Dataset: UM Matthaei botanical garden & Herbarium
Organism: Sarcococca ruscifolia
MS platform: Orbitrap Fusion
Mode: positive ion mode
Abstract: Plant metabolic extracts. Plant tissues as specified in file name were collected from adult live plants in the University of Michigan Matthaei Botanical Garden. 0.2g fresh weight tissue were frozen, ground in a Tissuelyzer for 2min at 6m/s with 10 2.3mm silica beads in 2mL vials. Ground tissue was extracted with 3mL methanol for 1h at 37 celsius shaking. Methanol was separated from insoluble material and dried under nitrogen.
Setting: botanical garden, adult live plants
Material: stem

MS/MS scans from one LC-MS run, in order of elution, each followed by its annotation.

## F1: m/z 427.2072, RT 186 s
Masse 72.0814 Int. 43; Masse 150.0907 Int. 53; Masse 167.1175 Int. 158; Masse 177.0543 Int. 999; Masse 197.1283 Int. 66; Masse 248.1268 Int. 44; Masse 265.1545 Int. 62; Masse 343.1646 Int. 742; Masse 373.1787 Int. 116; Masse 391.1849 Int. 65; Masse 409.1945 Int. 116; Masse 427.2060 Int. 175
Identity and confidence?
Ion C20H31N2O8+, likely [M+H]+ of C20H30N2O8; structure open. Confidence 0.97.
Peak assignments: 72.0814 = C4H10N+; 150.0907 = C9H12NO+; 167.1175 = C9H15N2O+; 177.0543 = C10H9O3+; 197.1283 = C10H17N2O2+; 265.1545 = C14H21N2O3+ loss of C6H10O5; 343.1646 = C19H23N2O4+ loss of CH8O4; 427.2060 = C20H31N2O8+ (precursor)
Chance of each structure for C20H30N2O8 [M+H]+: COc1cc(C=CC(=O)NCCCCNCC(=O)C(O)C(O)C(O)CO)ccc1O (in silico) 0.22; something else 0.78

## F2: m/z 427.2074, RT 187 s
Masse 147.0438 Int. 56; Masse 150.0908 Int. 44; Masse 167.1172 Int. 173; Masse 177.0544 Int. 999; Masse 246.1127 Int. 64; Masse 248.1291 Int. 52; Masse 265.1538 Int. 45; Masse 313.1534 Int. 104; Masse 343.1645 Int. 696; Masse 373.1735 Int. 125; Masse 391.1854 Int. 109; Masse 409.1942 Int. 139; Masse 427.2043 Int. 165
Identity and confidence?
Ion C20H31N2O8+, likely [M+H]+ of C20H30N2O8; structure open. Confidence 0.97.
Peak assignments: 147.0438 = C9H7O2+; 150.0908 = C9H12NO+; 167.1172 = C9H15N2O+; 177.0544 = C10H9O3+; 246.1127 = C14H16NO3+ loss of C6H15NO5; 265.1538 = C14H21N2O3+ loss of C6H10O5; 343.1645 = C19H23N2O4+ loss of CH8O4; 373.1735 = C17H27NO8+•; 391.1854 = C20H27N2O6+ loss of 2 H2O; 427.2043 = C20H31N2O8+ (precursor)
Chance of each structure for C20H30N2O8 [M+H]+: COc1cc(C=CC(=O)NCCCCNCC(=O)C(O)C(O)C(O)CO)ccc1O (in silico) 0.22; something else 0.78

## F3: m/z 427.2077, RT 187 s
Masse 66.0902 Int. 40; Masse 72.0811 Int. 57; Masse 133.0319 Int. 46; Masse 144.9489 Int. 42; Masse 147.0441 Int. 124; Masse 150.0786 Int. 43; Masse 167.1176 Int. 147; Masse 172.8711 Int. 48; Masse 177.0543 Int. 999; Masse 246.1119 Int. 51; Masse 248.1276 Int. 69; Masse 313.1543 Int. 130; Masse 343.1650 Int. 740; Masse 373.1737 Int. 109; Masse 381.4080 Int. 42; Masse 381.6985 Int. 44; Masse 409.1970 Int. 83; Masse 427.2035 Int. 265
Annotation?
Ion C20H31N2O8+, likely [M+H]+ of C20H30N2O8; structure open. Confidence 0.94.
Peak assignments: 72.0811 = C4H10N+; 147.0441 = C9H7O2+; 167.1176 = C9H15N2O+; 177.0543 = C10H9O3+; 246.1119 = C14H16NO3+ loss of C6H15NO5; 248.1276 = C14H18NO3+ loss of C6H13NO5; 313.1543 = C18H21N2O3+ loss of C2H10O5; 343.1650 = C19H23N2O4+ loss of CH8O4; 373.1737 = C17H27NO8+•; 409.1970 = C20H29N2O7+ loss of H2O; 427.2035 = C20H31N2O8+ (precursor)
Chance of each structure for C20H30N2O8 [M+H]+: COc1cc(C=CC(=O)NCCCCNCC(=O)C(O)C(O)C(O)CO)ccc1O (in silico) 0.22; something else 0.78

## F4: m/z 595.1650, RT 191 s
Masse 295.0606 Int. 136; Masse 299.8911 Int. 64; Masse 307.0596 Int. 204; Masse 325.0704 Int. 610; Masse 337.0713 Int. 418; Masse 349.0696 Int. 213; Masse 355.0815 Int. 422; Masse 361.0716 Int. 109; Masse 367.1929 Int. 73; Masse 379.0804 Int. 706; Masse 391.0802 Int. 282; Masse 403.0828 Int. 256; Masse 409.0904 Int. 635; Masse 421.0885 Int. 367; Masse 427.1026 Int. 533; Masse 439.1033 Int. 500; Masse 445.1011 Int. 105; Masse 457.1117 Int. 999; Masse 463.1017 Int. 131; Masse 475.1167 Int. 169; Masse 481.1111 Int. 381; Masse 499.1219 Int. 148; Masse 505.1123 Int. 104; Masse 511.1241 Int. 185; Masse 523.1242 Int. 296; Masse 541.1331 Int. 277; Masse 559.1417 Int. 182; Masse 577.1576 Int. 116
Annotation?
Putatively Vicenin 2 (C27H30O15, [M+H]+): O=c1cc(-c2ccc(O)cc2)oc2c(C3OC(CO)C(O)C(O)C3O)c(O)c(C3OC(CO)C(O)C(O)C3O)c(O)c12 Could also be 5,7-dihydroxy-3-(4-hydroxyphenyl)-6,8-bis[3,4,5-trihydroxy-6-(hydroxymethyl)oxan-2-yl]chromen-4-one (O=c1c(-c2ccc(O)cc2)coc2c(C3OC(CO)C(O)C(O)C3O)c(O)c(C3OC(CO)C(O)C(O)C3O)c(O)c12).
Peak assignments: 295.0606 = C17H11O5+; 307.0596 = C18H11O5+; 325.0704 = C18H13O6+; 337.0713 = C19H13O6+; 355.0815 = C19H15O7+; 427.1026 = C22H19O9+ loss of C5H12O6; 457.1117 = C23H21O10+ loss of C4H10O5; 463.1017 = C25H19O9+ loss of C2H12O6; 499.1219 = C25H23O11+ loss of C2H8O4; 505.1123 = C27H21O10+ loss of H10O5; 511.1241 = C26H23O11+ loss of CH8O4; 523.1242 = C27H23O11+ loss of H8O4; 541.1331 = C27H25O12+ loss of 3 H2O

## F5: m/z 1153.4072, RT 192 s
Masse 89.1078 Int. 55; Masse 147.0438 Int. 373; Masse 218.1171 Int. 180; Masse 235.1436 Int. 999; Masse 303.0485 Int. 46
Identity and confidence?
No annotation.

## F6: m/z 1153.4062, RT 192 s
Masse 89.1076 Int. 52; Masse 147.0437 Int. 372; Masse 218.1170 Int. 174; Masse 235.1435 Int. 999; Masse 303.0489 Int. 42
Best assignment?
No confident match or formula.

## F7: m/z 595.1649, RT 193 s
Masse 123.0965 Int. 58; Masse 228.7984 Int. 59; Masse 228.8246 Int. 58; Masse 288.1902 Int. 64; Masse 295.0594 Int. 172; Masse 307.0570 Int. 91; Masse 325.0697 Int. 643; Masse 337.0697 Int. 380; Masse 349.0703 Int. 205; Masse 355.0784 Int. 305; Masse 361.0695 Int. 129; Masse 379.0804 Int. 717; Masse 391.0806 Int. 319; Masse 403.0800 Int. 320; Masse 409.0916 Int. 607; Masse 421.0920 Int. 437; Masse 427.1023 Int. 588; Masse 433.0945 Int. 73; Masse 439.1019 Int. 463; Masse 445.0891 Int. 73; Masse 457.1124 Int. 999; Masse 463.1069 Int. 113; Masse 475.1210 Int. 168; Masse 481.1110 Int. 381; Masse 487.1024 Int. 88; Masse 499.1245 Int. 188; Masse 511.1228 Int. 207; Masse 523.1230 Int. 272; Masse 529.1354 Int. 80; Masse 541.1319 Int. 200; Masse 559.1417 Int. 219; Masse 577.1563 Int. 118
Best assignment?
[M+H]+, C27H30O15, O=c1cc(-c2ccc(O)cc2)oc2c(C3OC(CO)C(O)C(O)C3O)c(O)c(C3OC(CO)C(O)C(O)C3O)c(O)c12, Vicenin 2 [level 2] The isomer 5,7-dihydroxy-3-(4-hydroxyphenyl)-6,8-bis[3,4,5-trihydroxy-6-(hydroxymethyl)oxan-2-yl]chromen-4-one (O=c1c(-c2ccc(O)cc2)coc2c(C3OC(CO)C(O)C(O)C3O)c(O)c(C3OC(CO)C(O)C(O)C3O)c(O)c12) fits about as well.
Peak assignments: 295.0594 = C17H11O5+; 325.0697 = C18H13O6+; 337.0697 = C19H13O6+; 427.1023 = C22H19O9+ loss of C5H12O6; 457.1124 = C23H21O10+ loss of C4H10O5; 463.1069 = C18H23O14+ loss of C9H8O; 499.1245 = C25H23O11+ loss of C2H8O4; 511.1228 = C26H23O11+ loss of CH8O4; 523.1230 = C27H23O11+ loss of H8O4

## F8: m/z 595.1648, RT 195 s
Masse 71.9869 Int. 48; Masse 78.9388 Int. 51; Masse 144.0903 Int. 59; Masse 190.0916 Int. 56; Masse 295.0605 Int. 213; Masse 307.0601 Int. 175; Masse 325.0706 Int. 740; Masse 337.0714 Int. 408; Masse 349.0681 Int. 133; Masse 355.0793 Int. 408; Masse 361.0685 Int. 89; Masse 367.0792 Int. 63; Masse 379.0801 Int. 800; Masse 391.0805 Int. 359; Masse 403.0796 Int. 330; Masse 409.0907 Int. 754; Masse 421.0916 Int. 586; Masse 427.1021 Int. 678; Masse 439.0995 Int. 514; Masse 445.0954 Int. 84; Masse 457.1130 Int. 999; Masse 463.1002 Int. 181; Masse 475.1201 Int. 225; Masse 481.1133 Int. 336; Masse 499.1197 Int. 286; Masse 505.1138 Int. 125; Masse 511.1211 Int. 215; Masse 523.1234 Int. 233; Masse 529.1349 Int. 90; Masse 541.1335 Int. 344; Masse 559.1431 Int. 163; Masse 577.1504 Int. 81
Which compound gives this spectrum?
Level 2: Vicenin 2 | C27H30O15 | [M+H]+ | Oc1c(C2OC(CO)C(O)C(O)C2O)c(O)c2c(=O)cc(-c3ccc(O)cc3)oc2c1C1OC(CO)C(O)C(O)C1O The isomer 5,7-dihydroxy-3-(4-hydroxyphenyl)-6,8-bis[3,4,5-trihydroxy-6-(hydroxymethyl)oxan-2-yl]chromen-4-one (O=c1c(-c2ccc(O)cc2)coc2c(C3OC(CO)C(O)C(O)C3O)c(O)c(C3OC(CO)C(O)C(O)C3O)c(O)c12) fits about as well.
Peak assignments: 295.0605 = C17H11O5+; 307.0601 = C18H11O5+; 325.0706 = C18H13O6+; 337.0714 = C19H13O6+; 427.1021 = C22H19O9+ loss of C5H12O6; 457.1130 = C23H21O10+ loss of C4H10O5; 481.1133 = C25H21O10+ loss of C2H10O5; 505.1138 = C27H21O10+ loss of H10O5; 523.1234 = C27H23O11+ loss of H8O4; 541.1335 = C27H25O12+ loss of 3 H2O; 559.1431 = C27H27O13+ loss of 2 H2O

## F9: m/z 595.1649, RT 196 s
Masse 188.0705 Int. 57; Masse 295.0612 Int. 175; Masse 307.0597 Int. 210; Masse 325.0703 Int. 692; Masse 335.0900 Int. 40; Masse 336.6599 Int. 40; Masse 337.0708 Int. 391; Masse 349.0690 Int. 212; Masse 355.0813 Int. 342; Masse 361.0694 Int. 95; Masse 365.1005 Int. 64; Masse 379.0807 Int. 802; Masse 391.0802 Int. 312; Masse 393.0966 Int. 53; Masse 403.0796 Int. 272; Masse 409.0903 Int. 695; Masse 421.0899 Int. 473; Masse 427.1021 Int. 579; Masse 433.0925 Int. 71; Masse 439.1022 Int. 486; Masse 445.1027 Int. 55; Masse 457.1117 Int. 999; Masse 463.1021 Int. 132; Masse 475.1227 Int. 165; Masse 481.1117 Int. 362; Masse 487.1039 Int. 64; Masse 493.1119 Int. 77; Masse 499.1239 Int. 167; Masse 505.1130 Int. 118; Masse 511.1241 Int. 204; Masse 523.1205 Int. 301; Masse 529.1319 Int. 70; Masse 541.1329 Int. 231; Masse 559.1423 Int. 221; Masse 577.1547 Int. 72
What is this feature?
Vicenin 2, C27H30O15, [M+H]+, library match (level 2). SMILES O=c1cc(-c2ccc(O)cc2)oc2c(C3OC(CO)C(O)C(O)C3O)c(O)c(C3OC(CO)C(O)C(O)C3O)c(O)c12.
Peak assignments: 307.0597 = C18H11O5+; 325.0703 = C18H13O6+; 337.0708 = C19H13O6+; 355.0813 = C19H15O7+; 427.1021 = C22H19O9+ loss of C5H12O6; 433.0925 = C24H17O8+ loss of C3H14O7; 457.1117 = C23H21O10+ loss of C4H10O5; 463.1021 = C25H19O9+ loss of C2H12O6; 481.1117 = C25H21O10+ loss of C2H10O5; 493.1119 = C26H21O10+ loss of CH10O5; 499.1239 = C25H23O11+ loss of C2H8O4; 505.1130 = C27H21O10+ loss of H10O5; 511.1241 = C26H23O11+ loss of CH8O4; 541.1329 = C27H25O12+ loss of 3 H2O

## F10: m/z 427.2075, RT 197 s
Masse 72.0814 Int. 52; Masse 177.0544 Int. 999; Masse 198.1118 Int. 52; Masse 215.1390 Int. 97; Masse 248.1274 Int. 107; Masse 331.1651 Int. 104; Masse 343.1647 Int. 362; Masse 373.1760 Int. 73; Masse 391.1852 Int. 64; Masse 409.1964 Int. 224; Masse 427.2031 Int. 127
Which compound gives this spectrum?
Ion C20H31N2O8+, likely [M+H]+ of C20H30N2O8; structure open. Confidence 0.97.
Peak assignments: 72.0814 = C4H10N+; 177.0544 = C10H9O3+; 198.1118 = C10H16NO3+; 215.1390 = C10H19N2O3+; 248.1274 = C14H18NO3+ loss of C6H13NO5; 331.1651 = C18H23N2O4+ loss of C2H8O4; 343.1647 = C19H23N2O4+ loss of CH8O4; 373.1760 = C20H25N2O5+ loss of 3 H2O; 391.1852 = C20H27N2O6+ loss of 2 H2O; 409.1964 = C20H29N2O7+ loss of H2O; 427.2031 = C20H31N2O8+ (precursor)
Chance of each structure for C20H30N2O8 [M+H]+: COc1cc(C=CC(=O)NCCCCNCC(=O)C(O)C(O)C(O)CO)ccc1O (in silico) 0.22; something else 0.78

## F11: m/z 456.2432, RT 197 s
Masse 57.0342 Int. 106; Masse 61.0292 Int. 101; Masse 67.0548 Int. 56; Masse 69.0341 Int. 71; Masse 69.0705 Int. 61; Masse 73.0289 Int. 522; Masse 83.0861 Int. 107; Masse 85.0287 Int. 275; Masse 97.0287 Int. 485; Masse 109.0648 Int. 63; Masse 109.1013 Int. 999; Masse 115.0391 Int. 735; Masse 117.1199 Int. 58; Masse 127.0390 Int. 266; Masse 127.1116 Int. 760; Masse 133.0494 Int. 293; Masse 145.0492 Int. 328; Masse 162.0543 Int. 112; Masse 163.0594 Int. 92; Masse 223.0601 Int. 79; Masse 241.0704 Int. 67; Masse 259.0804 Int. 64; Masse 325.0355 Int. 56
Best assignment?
Ion C19H38NO11+, likely [M+NH4]+ of C19H34O11; structure open. Confidence 0.99.
Peak assignments: 57.0342 = C3H5O+; 61.0292 = C2H5O2+; 67.0548 = C5H7+; 69.0341 = C4H5O+; 69.0705 = C5H9+; 73.0289 = C3H5O2+; 83.0861 = C6H11+; 85.0287 = C4H5O2+; 97.0287 = C5H5O2+; 109.0648 = C7H9O+; 109.1013 = C8H13+; 115.0391 = C5H7O3+; 127.0390 = C6H7O3+; 127.1116 = C8H15O+; 133.0494 = C5H9O4+; 145.0492 = C6H9O4+; 162.0543 = C9H8NO2+; 163.0594 = C6H11O5+; 223.0601 = C11H11O5+; 241.0704 = C11H13O6+

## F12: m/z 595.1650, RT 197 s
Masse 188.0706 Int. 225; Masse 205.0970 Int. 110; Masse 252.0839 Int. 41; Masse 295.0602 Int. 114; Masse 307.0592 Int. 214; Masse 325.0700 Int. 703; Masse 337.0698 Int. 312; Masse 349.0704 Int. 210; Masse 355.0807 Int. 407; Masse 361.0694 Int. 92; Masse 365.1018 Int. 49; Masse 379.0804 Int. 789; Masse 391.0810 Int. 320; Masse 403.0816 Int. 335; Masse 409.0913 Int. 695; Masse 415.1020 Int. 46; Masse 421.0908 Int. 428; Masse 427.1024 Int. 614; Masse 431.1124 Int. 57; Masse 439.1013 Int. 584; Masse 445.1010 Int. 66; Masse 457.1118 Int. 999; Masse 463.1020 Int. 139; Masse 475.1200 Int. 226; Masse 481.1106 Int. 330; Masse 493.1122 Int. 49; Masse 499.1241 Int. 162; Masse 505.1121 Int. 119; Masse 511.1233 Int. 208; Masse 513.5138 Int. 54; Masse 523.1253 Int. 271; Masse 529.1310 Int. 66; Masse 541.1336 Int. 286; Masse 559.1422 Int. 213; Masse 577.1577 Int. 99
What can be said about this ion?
C27H30O15, seen as [M+H]+. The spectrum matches Vicenin 2, O=c1cc(-c2ccc(O)cc2)oc2c(C3OC(CO)C(O)C(O)C3O)c(O)c(C3OC(CO)C(O)C(O)C3O)c(O)c12 (MSI level 2). The isomer 5,7-dihydroxy-3-(4-hydroxyphenyl)-6,8-bis[3,4,5-trihydroxy-6-(hydroxymethyl)oxan-2-yl]chromen-4-one (O=c1c(-c2ccc(O)cc2)coc2c(C3OC(CO)C(O)C(O)C3O)c(O)c(C3OC(CO)C(O)C(O)C3O)c(O)c12) fits about as well.
Peak assignments: 295.0602 = C17H11O5+; 307.0592 = C18H11O5+; 325.0700 = C18H13O6+; 337.0698 = C19H13O6+; 355.0807 = C19H15O7+; 365.1018 = C21H17O6+; 427.1024 = C22H19O9+ loss of C5H12O6; 457.1118 = C23H21O10+ loss of C4H10O5; 463.1020 = C25H19O9+ loss of C2H12O6; 493.1122 = C26H21O10+ loss of CH10O5; 499.1241 = C25H23O11+ loss of C2H8O4; 505.1121 = C27H21O10+ loss of H10O5; 511.1233 = C26H23O11+ loss of CH8O4; 541.1336 = C27H25O12+ loss of 3 H2O

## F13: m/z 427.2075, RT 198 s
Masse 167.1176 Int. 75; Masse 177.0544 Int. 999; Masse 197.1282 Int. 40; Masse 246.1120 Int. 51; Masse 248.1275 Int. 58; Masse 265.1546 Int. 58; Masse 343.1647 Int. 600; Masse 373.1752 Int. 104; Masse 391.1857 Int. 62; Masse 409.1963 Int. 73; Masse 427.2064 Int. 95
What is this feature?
Ion C20H31N2O8+, likely [M+H]+ of C20H30N2O8; structure open. Confidence 0.98.
Peak assignments: 167.1176 = C9H15N2O+; 177.0544 = C10H9O3+; 197.1282 = C10H17N2O2+; 246.1120 = C14H16NO3+ loss of C6H15NO5; 248.1275 = C14H18NO3+ loss of C6H13NO5; 265.1546 = C14H21N2O3+ loss of C6H10O5; 343.1647 = C19H23N2O4+ loss of CH8O4; 373.1752 = C20H25N2O5+ loss of 3 H2O; 391.1857 = C20H27N2O6+ loss of 2 H2O; 409.1963 = C20H29N2O7+ loss of H2O; 427.2064 = C20H31N2O8+ (precursor)
Chance of each structure for C20H30N2O8 [M+H]+: COc1cc(C=CC(=O)NCCCCNCC(=O)C(O)C(O)C(O)CO)ccc1O (in silico) 0.22; something else 0.78

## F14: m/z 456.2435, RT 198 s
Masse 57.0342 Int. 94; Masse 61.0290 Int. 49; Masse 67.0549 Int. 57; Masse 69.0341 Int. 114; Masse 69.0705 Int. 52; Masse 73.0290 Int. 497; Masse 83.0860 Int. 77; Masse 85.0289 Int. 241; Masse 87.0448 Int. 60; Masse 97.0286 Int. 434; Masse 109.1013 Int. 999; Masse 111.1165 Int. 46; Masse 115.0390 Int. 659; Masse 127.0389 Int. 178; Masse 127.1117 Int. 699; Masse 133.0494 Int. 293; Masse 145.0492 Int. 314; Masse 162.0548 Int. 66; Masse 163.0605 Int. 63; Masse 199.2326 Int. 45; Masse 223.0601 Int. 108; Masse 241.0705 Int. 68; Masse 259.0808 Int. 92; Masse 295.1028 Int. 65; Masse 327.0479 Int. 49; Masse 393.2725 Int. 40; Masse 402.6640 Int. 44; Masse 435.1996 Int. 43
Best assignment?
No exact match. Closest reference: a known compound, CC(O)C=CC1C(C)CC(OC2OC(COC3OCC(O)(CO)C3O)C(O)C(O)C2O)CC1(C)C ([M+NH4]+ 524.3065), shifted by -68.0626 (-C5H8). Ion C19H38NO11+, neutral C19H34O11. The formula is firmer than the structure.
Peak assignments: 57.0342 = C3H5O+; 67.0549 = C5H7+; 69.0341 = C4H5O+; 69.0705 = C5H9+; 83.0860 = C6H11+; 85.0289 = C4H5O2+; 87.0448 = C4H7O2+; 97.0286 = C5H5O2+; 109.1013 = C8H13+; 115.0390 = C5H7O3+; 127.0389 = C6H7O3+; 127.1117 = C8H15O+; 133.0494 = C5H9O4+; 145.0492 = C6H9O4+; 163.0605 = C6H11O5+; 241.0705 = C11H13O6+; 295.1028 = C11H19O9+ loss of C8H19NO2

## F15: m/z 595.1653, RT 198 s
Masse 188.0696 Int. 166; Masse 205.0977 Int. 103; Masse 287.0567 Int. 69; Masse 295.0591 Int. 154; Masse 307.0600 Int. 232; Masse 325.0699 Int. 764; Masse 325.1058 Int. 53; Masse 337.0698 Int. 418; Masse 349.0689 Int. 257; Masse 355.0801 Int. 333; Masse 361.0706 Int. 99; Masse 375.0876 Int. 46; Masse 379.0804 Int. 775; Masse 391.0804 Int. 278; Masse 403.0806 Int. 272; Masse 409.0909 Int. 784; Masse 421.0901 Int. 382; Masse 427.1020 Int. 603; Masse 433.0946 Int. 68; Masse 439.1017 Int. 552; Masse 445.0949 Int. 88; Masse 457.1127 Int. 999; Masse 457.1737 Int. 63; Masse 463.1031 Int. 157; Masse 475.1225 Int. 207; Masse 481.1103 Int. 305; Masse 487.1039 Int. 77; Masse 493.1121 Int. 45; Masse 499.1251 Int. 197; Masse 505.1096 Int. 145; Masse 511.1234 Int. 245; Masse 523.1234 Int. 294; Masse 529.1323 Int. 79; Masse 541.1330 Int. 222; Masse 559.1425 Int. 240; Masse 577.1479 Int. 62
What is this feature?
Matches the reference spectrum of Vicenin 2. Formula C27H30O15, ion [M+H]+, structure O=c1cc(-c2ccc(O)cc2)oc2c(C3OC(CO)C(O)C(O)C3O)c(O)c(C3OC(CO)C(O)C(O)C3O)c(O)c12. Class: Phenylpropanoids and polyketides > Flavonoids.
Peak assignments: 295.0591 = C17H11O5+; 307.0600 = C18H11O5+; 325.0699 = C18H13O6+; 337.0698 = C19H13O6+; 355.0801 = C19H15O7+; 427.1020 = C22H19O9+ loss of C5H12O6; 457.1127 = C23H21O10+ loss of C4H10O5; 463.1031 = C25H19O9+ loss of C2H12O6; 493.1121 = C26H21O10+ loss of CH10O5; 511.1234 = C26H23O11+ loss of CH8O4; 523.1234 = C27H23O11+ loss of H8O4; 541.1330 = C27H25O12+ loss of 3 H2O

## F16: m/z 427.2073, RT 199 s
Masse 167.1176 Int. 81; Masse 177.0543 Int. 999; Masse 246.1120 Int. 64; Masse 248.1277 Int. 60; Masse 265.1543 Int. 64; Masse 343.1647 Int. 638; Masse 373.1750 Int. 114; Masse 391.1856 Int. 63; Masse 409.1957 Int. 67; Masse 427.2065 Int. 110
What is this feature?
Ion C20H31N2O8+, likely [M+H]+ of C20H30N2O8; structure open. Confidence 0.98.
Peak assignments: 167.1176 = C9H15N2O+; 177.0543 = C10H9O3+; 246.1120 = C14H16NO3+ loss of C6H15NO5; 248.1277 = C14H18NO3+ loss of C6H13NO5; 265.1543 = C14H21N2O3+ loss of C6H10O5; 343.1647 = C19H23N2O4+ loss of CH8O4; 373.1750 = C20H25N2O5+ loss of 3 H2O; 391.1856 = C20H27N2O6+ loss of 2 H2O; 409.1957 = C20H29N2O7+ loss of H2O; 427.2065 = C20H31N2O8+ (precursor)
Chance of each structure for C20H30N2O8 [M+H]+: COc1cc(C=CC(=O)NCCCCNCC(=O)C(O)C(O)C(O)CO)ccc1O (in silico) 0.22; something else 0.78

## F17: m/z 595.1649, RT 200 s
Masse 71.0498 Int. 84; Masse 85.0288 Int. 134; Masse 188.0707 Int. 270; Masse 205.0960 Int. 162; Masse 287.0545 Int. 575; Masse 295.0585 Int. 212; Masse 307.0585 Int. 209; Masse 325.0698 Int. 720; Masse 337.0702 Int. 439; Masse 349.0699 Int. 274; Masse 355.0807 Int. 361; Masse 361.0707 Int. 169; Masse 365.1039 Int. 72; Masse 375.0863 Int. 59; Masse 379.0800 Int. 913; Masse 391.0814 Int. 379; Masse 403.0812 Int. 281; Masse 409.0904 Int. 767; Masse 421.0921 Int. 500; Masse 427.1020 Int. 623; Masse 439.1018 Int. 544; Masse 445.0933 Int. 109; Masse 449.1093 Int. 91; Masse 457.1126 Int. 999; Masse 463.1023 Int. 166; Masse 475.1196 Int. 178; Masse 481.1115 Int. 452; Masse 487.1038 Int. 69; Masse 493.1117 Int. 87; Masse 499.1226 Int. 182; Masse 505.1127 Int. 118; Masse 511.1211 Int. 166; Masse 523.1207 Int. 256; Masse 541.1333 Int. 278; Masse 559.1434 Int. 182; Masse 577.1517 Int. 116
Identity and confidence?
C27H30O15, seen as [M+H]+. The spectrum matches Vicenin 2, O=c1cc(-c2ccc(O)cc2)oc2c(C3OC(CO)C(O)C(O)C3O)c(O)c(C3OC(CO)C(O)C(O)C3O)c(O)c12 (MSI level 2).
Peak assignments: 85.0288 = C4H5O2+; 287.0545 = C15H11O6+; 325.0698 = C18H13O6+; 337.0702 = C19H13O6+; 355.0807 = C19H15O7+; 427.1020 = C22H19O9+ loss of C5H12O6; 457.1126 = C23H21O10+ loss of C4H10O5; 463.1023 = C25H19O9+ loss of C2H12O6; 481.1115 = C25H21O10+ loss of C2H10O5; 493.1117 = C26H21O10+ loss of CH10O5; 499.1226 = C25H23O11+ loss of C2H8O4; 505.1127 = C27H21O10+ loss of H10O5; 541.1333 = C27H25O12+ loss of 3 H2O; 559.1434 = C27H27O13+ loss of 2 H2O

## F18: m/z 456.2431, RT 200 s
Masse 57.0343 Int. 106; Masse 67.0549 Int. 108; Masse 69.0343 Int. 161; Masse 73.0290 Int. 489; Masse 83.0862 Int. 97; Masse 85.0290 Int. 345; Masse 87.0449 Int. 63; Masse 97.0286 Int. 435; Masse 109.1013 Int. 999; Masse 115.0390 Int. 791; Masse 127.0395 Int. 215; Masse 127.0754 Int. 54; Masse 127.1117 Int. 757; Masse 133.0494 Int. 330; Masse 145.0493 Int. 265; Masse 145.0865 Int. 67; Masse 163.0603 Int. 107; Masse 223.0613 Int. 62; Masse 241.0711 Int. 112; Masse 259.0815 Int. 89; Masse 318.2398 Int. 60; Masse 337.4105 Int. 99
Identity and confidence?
Ion C19H38NO11+, likely [M+NH4]+ of C19H34O11; structure open. Confidence 0.99.
Peak assignments: 57.0343 = C3H5O+; 67.0549 = C5H7+; 69.0343 = C4H5O+; 73.0290 = C3H5O2+; 83.0862 = C6H11+; 85.0290 = C4H5O2+; 87.0449 = C4H7O2+; 97.0286 = C5H5O2+; 109.1013 = C8H13+; 115.0390 = C5H7O3+; 127.0395 = C6H7O3+; 127.0754 = C7H11O2+; 127.1117 = C8H15O+; 133.0494 = C5H9O4+; 145.0493 = C6H9O4+; 145.0865 = C7H13O3+; 163.0603 = C6H11O5+; 241.0711 = C11H13O6+
